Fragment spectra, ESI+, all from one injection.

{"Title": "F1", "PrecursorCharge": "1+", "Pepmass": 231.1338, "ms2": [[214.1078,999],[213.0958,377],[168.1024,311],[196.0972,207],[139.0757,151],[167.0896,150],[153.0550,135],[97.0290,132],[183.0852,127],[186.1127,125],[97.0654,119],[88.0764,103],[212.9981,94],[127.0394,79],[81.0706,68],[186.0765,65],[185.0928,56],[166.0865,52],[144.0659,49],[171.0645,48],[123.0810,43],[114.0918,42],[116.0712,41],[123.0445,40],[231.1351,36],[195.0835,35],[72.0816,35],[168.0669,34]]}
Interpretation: Ion formula C10H19N2O4+; adduct and structure open. tR 2.6 min.
Peaks:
231.1351 precursor
214.1078 C10H16NO4+
196.0972 C10H14NO3+
186.1127 C9H16NO3+
186.0765 C8H12NO4+
185.0928 C8H13N2O3+
168.1024 C9H14NO2+
166.0865 C9H12NO2+
153.0550 C8H9O3+
144.0659 C6H10NO3+
139.0757 C8H11O2+
127.0394 C6H7O3+
123.0810 C8H11O+
123.0445 C7H7O2+
116.0712 C5H10NO2+
114.0918 C6H12NO+
97.0654 C6H9O+
97.0290 C5H5O2+
88.0764 C4H10NO+
81.0706 C6H9+

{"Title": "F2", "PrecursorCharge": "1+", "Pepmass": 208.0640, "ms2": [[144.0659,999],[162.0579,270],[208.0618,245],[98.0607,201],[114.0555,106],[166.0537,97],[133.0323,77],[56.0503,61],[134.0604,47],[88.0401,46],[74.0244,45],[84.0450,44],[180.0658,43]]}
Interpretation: Ion formula C7H14NO4S+; adduct and structure open. Likely class: Carboxylic acids and derivatives. tR 2.6 min.
Peaks:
166.0537 C5H12NO3S+
144.0659 C6H10NO3+
133.0323 C5H9O2S+
114.0555 C5H8NO2+
98.0607 C5H8NO+
88.0401 C3H6NO2+
84.0450 C4H6NO+
74.0244 C2H4NO2+
56.0503 C3H6N+

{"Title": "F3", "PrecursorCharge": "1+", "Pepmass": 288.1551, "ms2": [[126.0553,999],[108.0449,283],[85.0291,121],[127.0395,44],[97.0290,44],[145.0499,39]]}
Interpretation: Ion C12H22N3O5+, likely [M+H]+ of C12H21N3O5; structure open. tR 2.6 min.
Peaks:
127.0395 C6H7O3+
126.0553 C6H8NO2+
108.0449 C6H6NO+
97.0290 C5H5O2+
85.0291 C4H5O2+

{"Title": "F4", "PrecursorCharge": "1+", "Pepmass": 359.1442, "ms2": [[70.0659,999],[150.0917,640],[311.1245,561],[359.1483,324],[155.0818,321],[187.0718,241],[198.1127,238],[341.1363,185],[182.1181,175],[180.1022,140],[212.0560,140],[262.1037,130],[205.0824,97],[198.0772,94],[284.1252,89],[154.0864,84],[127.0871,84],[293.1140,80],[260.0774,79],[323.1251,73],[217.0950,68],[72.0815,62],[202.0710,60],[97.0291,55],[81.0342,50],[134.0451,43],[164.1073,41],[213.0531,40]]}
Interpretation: Best ion formula, uncertain: C15H23N2O8+. Another ion of the same compound would help confirm this. tR 2.5 min.
Peaks:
359.1483 precursor
341.1363 C15H21N2O7+
323.1251 C15H19N2O6+
311.1245 C14H19N2O6+
293.1140 C14H17N2O5+
260.0774 C10H14NO7+
212.0560 C9H10NO5+
205.0824 C7H13N2O5+
202.0710 C8H12NO5+
198.1127 C10H16NO3+
198.0772 C9H12NO4+
187.0718 C7H11N2O4+
182.1181 C10H16NO2+
180.1022 C10H14NO2+
164.1073 C10H14NO+
155.0818 C7H11N2O2+
154.0864 C8H12NO2+
150.0917 C9H12NO+
134.0451 C4H8NO4+
127.0871 C6H11N2O+
97.0291 C5H5O2+
81.0342 C5H5O+
72.0815 C4H10N+
70.0659 C4H8N+

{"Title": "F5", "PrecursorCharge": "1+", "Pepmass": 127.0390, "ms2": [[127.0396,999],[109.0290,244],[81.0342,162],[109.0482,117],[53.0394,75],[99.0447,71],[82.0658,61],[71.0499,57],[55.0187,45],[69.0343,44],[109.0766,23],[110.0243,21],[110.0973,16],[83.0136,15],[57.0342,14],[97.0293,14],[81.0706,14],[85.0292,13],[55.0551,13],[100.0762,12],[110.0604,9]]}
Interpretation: Ion formula C6H7O3+; adduct and structure open. tR 2.6 min.
Peaks:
127.0396 precursor
109.0290 C6H5O2+
99.0447 C5H7O2+
97.0293 C5H5O2+
85.0292 C4H5O2+
83.0136 C4H3O2+
81.0342 C5H5O+
71.0499 C4H7O+
69.0343 C4H5O+
57.0342 C3H5O+
55.0551 C4H7+
55.0187 C3H3O+
53.0394 C4H5+

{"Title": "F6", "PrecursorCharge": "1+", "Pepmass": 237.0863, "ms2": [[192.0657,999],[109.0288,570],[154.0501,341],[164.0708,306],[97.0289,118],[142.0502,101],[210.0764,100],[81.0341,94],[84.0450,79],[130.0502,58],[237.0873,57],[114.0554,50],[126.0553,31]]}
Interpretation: Ion formula C11H13N2O4+; adduct and structure open. tR 2.6 min.
Peaks:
237.0873 precursor
210.0764 C10H12NO4+
192.0657 C10H10NO3+
164.0708 C9H10NO2+
154.0501 C7H8NO3+
142.0502 C6H8NO3+
130.0502 C5H8NO3+
114.0554 C5H8NO2+
109.0288 C6H5O2+
97.0289 C5H5O2+
84.0450 C4H6NO+
81.0341 C5H5O+

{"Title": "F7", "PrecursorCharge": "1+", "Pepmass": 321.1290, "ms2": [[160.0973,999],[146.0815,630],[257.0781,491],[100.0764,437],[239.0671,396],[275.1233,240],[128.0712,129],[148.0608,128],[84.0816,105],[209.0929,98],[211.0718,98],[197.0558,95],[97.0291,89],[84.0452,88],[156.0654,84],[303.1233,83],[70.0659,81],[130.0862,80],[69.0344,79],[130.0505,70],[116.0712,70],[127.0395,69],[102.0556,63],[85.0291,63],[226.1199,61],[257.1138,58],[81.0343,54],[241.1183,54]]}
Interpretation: Ion C12H21N2O8+, likely [M+H]+ of C12H20N2O8; structure open. tR 2.6 min.
Peaks:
257.1138 C11H17N2O5+
257.0781 C10H13N2O6+
239.0671 C10H11N2O5+
211.0718 C9H11N2O4+
209.0929 C10H13N2O3+
160.0973 C7H14NO3+
156.0654 C7H10NO3+
148.0608 C5H10NO4+
146.0815 C6H12NO3+
130.0862 C6H12NO2+
130.0505 C5H8NO3+
128.0712 C6H10NO2+
127.0395 C6H7O3+
116.0712 C5H10NO2+
102.0556 C4H8NO2+
100.0764 C5H10NO+
97.0291 C5H5O2+
85.0291 C4H5O2+
84.0816 C5H10N+
84.0452 C4H6NO+
81.0343 C5H5O+
70.0659 C4H8N+
69.0344 C4H5O+

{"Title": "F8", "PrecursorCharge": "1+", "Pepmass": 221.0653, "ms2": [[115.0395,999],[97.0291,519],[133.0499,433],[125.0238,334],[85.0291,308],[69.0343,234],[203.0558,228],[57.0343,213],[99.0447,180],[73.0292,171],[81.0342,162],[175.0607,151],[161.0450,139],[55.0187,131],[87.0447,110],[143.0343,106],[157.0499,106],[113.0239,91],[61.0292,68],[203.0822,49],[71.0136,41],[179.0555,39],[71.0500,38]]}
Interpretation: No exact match. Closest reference: Glucono-1,5-lactone, O=C1OC(CO)C(O)C(O)C1O ([M+H]+ 179.0550), shifted by +42.0106 (+C2H2O). (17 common, 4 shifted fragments) That gives C8H12O7 ([M+H]+). Treat the relationship as a lead only. tR 2.6 min.
Peaks:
175.0607 C7H11O5+
157.0499 C7H9O4+
143.0343 C6H7O4+
133.0499 C5H9O4+
125.0238 C6H5O3+
115.0395 C5H7O3+
113.0239 C5H5O3+
99.0447 C5H7O2+
97.0291 C5H5O2+
87.0447 C4H7O2+
85.0291 C4H5O2+
81.0342 C5H5O+
73.0292 C3H5O2+
71.0500 C4H7O+
71.0136 C3H3O2+
69.0343 C4H5O+
61.0292 C2H5O2+
57.0343 C3H5O+
55.0187 C3H3O+

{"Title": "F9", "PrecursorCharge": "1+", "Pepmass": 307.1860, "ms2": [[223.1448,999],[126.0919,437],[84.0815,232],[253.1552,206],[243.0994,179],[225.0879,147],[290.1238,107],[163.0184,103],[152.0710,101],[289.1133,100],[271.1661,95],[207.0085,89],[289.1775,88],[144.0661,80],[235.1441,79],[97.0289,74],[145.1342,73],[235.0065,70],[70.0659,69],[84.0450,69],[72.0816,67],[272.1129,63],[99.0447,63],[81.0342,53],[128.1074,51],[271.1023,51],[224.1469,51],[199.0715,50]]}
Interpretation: Ion C13H27N2O6+, likely [M+H]+ of C13H26N2O6; structure open. tR 2.5 min.
Peaks:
289.1775 C13H25N2O5+
271.1661 C13H23N2O4+
253.1552 C13H21N2O3+
223.1448 C12H19N2O2+
152.0710 C8H10NO2+
145.1342 C7H17N2O+
144.0661 C6H10NO3+
128.1074 C7H14NO+
126.0919 C7H12NO+
99.0447 C5H7O2+
97.0289 C5H5O2+
84.0815 C5H10N+
84.0450 C4H6NO+
81.0342 C5H5O+
72.0816 C4H10N+
70.0659 C4H8N+

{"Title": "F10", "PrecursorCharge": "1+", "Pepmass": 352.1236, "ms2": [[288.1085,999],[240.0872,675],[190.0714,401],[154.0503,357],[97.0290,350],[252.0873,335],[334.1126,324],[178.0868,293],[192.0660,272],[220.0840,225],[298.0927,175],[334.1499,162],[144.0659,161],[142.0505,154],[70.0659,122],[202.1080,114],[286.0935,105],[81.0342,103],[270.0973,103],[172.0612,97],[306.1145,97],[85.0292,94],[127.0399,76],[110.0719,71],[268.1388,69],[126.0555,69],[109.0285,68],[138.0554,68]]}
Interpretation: Ion formula C13H22NO10+; adduct and structure open. tR 2.6 min.
Peaks:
298.0927 C13H16NO7+
288.1085 C12H18NO7+
286.0935 C12H16NO7+
252.0873 C12H14NO5+
240.0872 C11H14NO5+
202.1080 C9H16NO4+
192.0660 C10H10NO3+
190.0714 C7H12NO5+
178.0868 C10H12NO2+
172.0612 C7H10NO4+
154.0503 C7H8NO3+
144.0659 C6H10NO3+
142.0505 C6H8NO3+
138.0554 C7H8NO2+
127.0399 C6H7O3+
126.0555 C6H8NO2+
109.0285 C6H5O2+
97.0290 C5H5O2+
85.0292 C4H5O2+
81.0342 C5H5O+
70.0659 C4H8N+

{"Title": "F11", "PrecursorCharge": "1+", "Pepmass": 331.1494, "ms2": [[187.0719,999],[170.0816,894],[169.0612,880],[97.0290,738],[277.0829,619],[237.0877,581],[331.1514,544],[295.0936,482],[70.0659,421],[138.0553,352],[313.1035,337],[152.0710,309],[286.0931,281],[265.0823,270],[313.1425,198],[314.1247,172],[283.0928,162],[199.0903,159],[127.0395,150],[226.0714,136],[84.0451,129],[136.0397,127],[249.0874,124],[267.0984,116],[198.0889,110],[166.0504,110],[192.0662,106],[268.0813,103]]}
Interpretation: Best ion formula, uncertain: C14H23N2O7+. tR 2.6 min.
Peaks:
331.1514 precursor
314.1247 C14H20NO7+
286.0931 C12H16NO7+
283.0928 C12H15N2O6+
267.0984 C12H15N2O5+
265.0823 C12H13N2O5+
249.0874 C12H13N2O4+
237.0877 C11H13N2O4+
226.0714 C10H12NO5+
198.0889 C10H14O4+•
187.0719 C7H11N2O4+
170.0816 C8H12NO3+
169.0612 C7H9N2O3+
166.0504 C8H8NO3+
152.0710 C8H10NO2+
138.0553 C7H8NO2+
136.0397 C7H6NO2+
127.0395 C6H7O3+
97.0290 C5H5O2+
84.0451 C4H6NO+
70.0659 C4H8N+

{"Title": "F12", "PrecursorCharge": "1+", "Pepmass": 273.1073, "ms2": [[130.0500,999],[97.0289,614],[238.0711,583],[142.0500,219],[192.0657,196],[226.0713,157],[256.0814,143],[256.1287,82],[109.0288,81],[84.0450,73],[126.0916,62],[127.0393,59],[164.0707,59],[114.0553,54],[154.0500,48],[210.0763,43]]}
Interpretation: Ion formula C11H17N2O6+; adduct and structure open. Likely class: Carboxylic acids and derivatives. tR 2.5 min.
Peaks:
238.0711 C11H12NO5+
226.0713 C10H12NO5+
210.0763 C10H12NO4+
192.0657 C10H10NO3+
164.0707 C9H10NO2+
154.0500 C7H8NO3+
142.0500 C6H8NO3+
130.0500 C5H8NO3+
127.0393 C6H7O3+
126.0916 C7H12NO+
114.0553 C5H8NO2+
109.0288 C6H5O2+
97.0289 C5H5O2+
84.0450 C4H6NO+

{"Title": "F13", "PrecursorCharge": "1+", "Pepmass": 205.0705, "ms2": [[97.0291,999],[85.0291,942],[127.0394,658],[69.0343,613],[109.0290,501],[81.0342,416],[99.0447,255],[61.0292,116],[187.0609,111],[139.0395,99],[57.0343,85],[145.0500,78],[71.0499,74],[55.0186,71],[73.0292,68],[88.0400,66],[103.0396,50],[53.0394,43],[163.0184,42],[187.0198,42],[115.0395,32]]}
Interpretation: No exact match. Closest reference: 1,6-anhydro-b-glucose, OC1C2COC(O2)C(O)C1O ([M+H]+ 163.0601), shifted by +42.0106 (+C2H2O). (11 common, 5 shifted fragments) Likely C8H12O6, observed as [M+H]+. The scaffold is a hypothesis. tR 2.6 min.
Peaks:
145.0500 C6H9O4+
139.0395 C7H7O3+
127.0394 C6H7O3+
115.0395 C5H7O3+
109.0290 C6H5O2+
103.0396 C4H7O3+
99.0447 C5H7O2+
97.0291 C5H5O2+
85.0291 C4H5O2+
81.0342 C5H5O+
73.0292 C3H5O2+
71.0499 C4H7O+
69.0343 C4H5O+
61.0292 C2H5O2+
57.0343 C3H5O+
55.0186 C3H3O+
53.0394 C4H5+

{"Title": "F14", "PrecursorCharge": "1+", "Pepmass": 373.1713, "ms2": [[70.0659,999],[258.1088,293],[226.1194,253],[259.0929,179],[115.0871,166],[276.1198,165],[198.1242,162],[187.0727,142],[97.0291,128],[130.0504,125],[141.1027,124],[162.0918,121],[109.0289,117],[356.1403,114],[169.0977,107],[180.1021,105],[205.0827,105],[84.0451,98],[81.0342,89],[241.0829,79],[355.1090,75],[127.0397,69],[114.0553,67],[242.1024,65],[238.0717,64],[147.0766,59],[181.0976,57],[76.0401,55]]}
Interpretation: Ion C15H25N4O7+, likely [M+H]+ of C15H24N4O7; structure open. tR 2.6 min.
Peaks:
276.1198 C10H18N3O6+
259.0929 C10H15N2O6+
258.1088 C10H16N3O5+
242.1024 C11H16NO5+
241.0829 C10H13N2O5+
238.0717 C11H12NO5+
226.1194 C10H16N3O3+
205.0827 C7H13N2O5+
198.1242 C9H16N3O2+
187.0727 C7H11N2O4+
181.0976 C9H13N2O2+
180.1021 C10H14NO2+
169.0977 C8H13N2O2+
162.0918 C10H12NO+
147.0766 C5H11N2O3+
141.1027 C7H13N2O+
130.0504 C5H8NO3+
127.0397 C6H7O3+
115.0871 C5H11N2O+
114.0553 C5H8NO2+
109.0289 C6H5O2+
97.0291 C5H5O2+
84.0451 C4H6NO+
81.0342 C5H5O+
76.0401 C2H6NO2+
70.0659 C4H8N+

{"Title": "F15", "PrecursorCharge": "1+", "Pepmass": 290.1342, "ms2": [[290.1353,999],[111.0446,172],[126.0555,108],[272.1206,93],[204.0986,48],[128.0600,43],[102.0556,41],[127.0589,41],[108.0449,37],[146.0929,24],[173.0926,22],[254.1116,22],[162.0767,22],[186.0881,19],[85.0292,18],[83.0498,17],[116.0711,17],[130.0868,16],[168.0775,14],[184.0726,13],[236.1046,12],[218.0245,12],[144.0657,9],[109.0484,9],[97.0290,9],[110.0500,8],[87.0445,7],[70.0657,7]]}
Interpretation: Ion formula C11H20N3O6+; adduct and structure open. Another ion of the same compound would help confirm this. tR 2.5 min.
Peaks:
290.1353 precursor
236.1046 C11H14N3O3+
204.0986 C7H14N3O4+
186.0881 C7H12N3O3+
184.0726 C7H10N3O3+
173.0926 C7H13N2O3+
168.0775 C7H10N3O2+
162.0767 C6H12NO4+
146.0929 C5H12N3O2+
144.0657 C6H10NO3+
130.0868 C6H12NO2+
126.0555 C6H8NO2+
116.0711 C5H10NO2+
111.0446 C6H7O2+
108.0449 C6H6NO+
102.0556 C4H8NO2+
97.0290 C5H5O2+
85.0292 C4H5O2+
83.0498 C5H7O+

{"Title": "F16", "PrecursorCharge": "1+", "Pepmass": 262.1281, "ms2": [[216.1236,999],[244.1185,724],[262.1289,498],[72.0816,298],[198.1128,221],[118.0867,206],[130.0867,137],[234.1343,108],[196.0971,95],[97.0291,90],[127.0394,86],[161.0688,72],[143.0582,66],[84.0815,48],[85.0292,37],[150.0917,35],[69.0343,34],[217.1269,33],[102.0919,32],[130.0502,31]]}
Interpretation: Ion formula C11H20NO6+; adduct and structure open. tR 2.5 min.
Peaks:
262.1289 precursor
244.1185 C11H18NO5+
234.1343 C10H20NO5+
216.1236 C10H18NO4+
198.1128 C10H16NO3+
196.0971 C10H14NO3+
130.0867 C6H12NO2+
127.0394 C6H7O3+
118.0867 C5H12NO2+
97.0291 C5H5O2+
84.0815 C5H10N+
72.0816 C4H10N+

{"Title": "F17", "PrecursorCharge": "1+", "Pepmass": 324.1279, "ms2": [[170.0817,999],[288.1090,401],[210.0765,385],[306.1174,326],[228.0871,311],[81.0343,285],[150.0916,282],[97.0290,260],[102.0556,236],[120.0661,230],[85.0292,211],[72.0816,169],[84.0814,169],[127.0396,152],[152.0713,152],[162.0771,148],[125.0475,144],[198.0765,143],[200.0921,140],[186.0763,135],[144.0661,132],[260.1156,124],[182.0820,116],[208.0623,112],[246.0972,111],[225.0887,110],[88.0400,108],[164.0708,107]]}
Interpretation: Ion C12H22NO9+, likely [M+H]+ of C12H21NO9; structure open. tR 2.5 min.
Peaks:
288.1090 C12H18NO7+
228.0871 C10H14NO5+
210.0765 C10H12NO4+
200.0921 C9H14NO4+
198.0765 C9H12NO4+
186.0763 C8H12NO4+
182.0820 C9H12NO3+
170.0817 C8H12NO3+
164.0708 C9H10NO2+
162.0771 C6H12NO4+
152.0713 C8H10NO2+
150.0916 C9H12NO+
144.0661 C6H10NO3+
127.0396 C6H7O3+
125.0475 C6H7NO2+•
120.0661 C4H10NO3+
102.0556 C4H8NO2+
97.0290 C5H5O2+
88.0400 C3H6NO2+
85.0292 C4H5O2+
84.0814 C5H10N+
81.0343 C5H5O+
72.0816 C4H10N+

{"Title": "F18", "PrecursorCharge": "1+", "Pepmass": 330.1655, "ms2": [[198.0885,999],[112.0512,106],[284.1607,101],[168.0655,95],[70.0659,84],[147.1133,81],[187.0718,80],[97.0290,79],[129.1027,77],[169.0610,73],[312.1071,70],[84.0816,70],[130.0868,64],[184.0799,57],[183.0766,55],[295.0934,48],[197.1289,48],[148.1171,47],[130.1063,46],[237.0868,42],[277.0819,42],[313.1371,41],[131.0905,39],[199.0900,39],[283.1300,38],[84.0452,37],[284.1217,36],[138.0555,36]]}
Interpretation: Ion C14H24N3O6+, likely [M+H]+ of C14H23N3O6; structure open. tR 2.5 min.
Peaks:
284.1607 C13H22N3O4+
198.0885 C8H12N3O3+
197.1289 C10H17N2O2+
187.0718 C7H11N2O4+
183.0766 C8H11N2O3+
169.0610 C7H9N2O3+
168.0655 C8H10NO3+
147.1133 C6H15N2O2+
130.0868 C6H12NO2+
129.1027 C6H13N2O+
112.0512 C4H6N3O+
97.0290 C5H5O2+
84.0816 C5H10N+
70.0659 C4H8N+

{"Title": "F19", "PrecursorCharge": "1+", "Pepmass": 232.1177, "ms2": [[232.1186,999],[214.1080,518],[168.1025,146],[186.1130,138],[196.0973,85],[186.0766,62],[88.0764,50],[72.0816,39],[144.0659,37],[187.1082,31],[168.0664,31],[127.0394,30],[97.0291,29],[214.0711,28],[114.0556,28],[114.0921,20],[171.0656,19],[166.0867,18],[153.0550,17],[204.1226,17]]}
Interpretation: Ion formula C10H18NO5+; adduct and structure open. tR 2.6 min.
Peaks:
232.1186 precursor
214.1080 C10H16NO4+
196.0973 C10H14NO3+
186.1130 C9H16NO3+
186.0766 C8H12NO4+
168.1025 C9H14NO2+
168.0664 C8H10NO3+
144.0659 C6H10NO3+
127.0394 C6H7O3+
114.0556 C5H8NO2+
97.0291 C5H5O2+
88.0764 C4H10NO+
72.0816 C4H10N+

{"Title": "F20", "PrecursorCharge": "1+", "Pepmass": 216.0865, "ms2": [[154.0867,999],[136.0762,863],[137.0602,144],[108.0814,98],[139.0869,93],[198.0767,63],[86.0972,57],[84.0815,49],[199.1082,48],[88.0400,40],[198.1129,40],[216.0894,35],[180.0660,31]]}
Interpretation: Ion formula C9H14NO5+; adduct and structure open. tR 2.6 min.
Peaks:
216.0894 precursor
198.0767 C9H12NO4+
154.0867 C8H12NO2+
137.0602 C8H9O2+
136.0762 C8H10NO+
108.0814 C7H10N+
88.0400 C3H6NO2+
86.0972 C5H12N+
84.0815 C5H10N+

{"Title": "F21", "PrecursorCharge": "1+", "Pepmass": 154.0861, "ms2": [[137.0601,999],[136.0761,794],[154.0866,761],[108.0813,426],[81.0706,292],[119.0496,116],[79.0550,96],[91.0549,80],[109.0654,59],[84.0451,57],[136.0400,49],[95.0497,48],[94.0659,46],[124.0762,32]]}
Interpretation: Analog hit: Terrein | CCCC1CC(=O)C(=O)C1=O | [M+H]+ | delta -0.9840 | +HN -O. 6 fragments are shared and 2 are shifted. So [M+H]+ of C8H11NO2. The link is tentative. tR 2.5 min.
Peaks:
154.0866 precursor
137.0601 C8H9O2+
136.0761 C8H10NO+
119.0496 C8H7O+
109.0654 C7H9O+
108.0813 C7H10N+
95.0497 C6H7O+
94.0659 C6H8N+
91.0549 C7H7+
81.0706 C6H9+
79.0550 C6H7+

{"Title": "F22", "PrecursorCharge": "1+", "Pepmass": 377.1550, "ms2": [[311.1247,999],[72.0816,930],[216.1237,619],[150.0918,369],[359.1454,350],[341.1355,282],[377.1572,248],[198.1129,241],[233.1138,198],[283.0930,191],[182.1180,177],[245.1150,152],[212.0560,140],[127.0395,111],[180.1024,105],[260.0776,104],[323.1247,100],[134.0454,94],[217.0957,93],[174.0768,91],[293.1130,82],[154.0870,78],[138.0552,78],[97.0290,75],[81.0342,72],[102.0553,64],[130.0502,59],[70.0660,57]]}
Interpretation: Ion C15H25N2O9+, likely [M+H]+ of C15H24N2O9; structure open. tR 2.5 min.
Peaks:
377.1572 precursor
359.1454 C15H23N2O8+
341.1355 C15H21N2O7+
323.1247 C15H19N2O6+
311.1247 C14H19N2O6+
283.0930 C12H15N2O6+
260.0776 C10H14NO7+
245.1150 C10H17N2O5+
233.1138 C9H17N2O5+
216.1237 C10H18NO4+
212.0560 C9H10NO5+
198.1129 C10H16NO3+
182.1180 C10H16NO2+
180.1024 C10H14NO2+
174.0768 C7H12NO4+
154.0870 C8H12NO2+
150.0918 C9H12NO+
138.0552 C7H8NO2+
134.0454 C4H8NO4+
130.0502 C5H8NO3+
127.0395 C6H7O3+
102.0553 C4H8NO2+
97.0290 C5H5O2+
81.0342 C5H5O+
72.0816 C4H10N+
70.0660 C4H8N+

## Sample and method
Source given for the study: cereal vinegar sediment (food)
MS platform: Q Exactive HF-X
Preparation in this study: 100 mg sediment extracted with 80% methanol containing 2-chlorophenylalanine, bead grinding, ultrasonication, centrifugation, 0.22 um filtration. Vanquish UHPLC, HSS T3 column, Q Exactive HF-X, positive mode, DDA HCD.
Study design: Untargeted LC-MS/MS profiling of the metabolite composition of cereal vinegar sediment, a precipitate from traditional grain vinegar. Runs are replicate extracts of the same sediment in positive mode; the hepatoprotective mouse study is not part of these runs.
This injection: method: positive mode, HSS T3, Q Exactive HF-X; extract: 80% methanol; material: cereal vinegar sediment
Project: LC-MS raw data for cereal vinegar sediments
Accession: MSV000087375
